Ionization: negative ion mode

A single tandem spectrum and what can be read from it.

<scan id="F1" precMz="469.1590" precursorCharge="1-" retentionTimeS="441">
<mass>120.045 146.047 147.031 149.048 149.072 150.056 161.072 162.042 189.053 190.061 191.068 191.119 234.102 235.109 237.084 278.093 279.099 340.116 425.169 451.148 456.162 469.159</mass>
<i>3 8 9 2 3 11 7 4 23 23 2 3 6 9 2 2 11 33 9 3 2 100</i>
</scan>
[M-H]- of C20H22N8O6: 7-Hydroxymethotrexat, CN(Cc1nc2c(N)nc(N)nc2[nH]c1=O)c1ccc(C(=O)NC(CCC(=O)O)C(=O)O)cc1. (p = 0.97).
Ranked candidates for C20H22N8O6 [M-H]-: 0.97 7-Hydroxymethotrexat, CN(Cc1nc2c(N)nc(N)nc2[nH]c1=O)c1ccc(C(=O)NC(CCC(=O)O)C(=O)O)cc1; 0.03 other
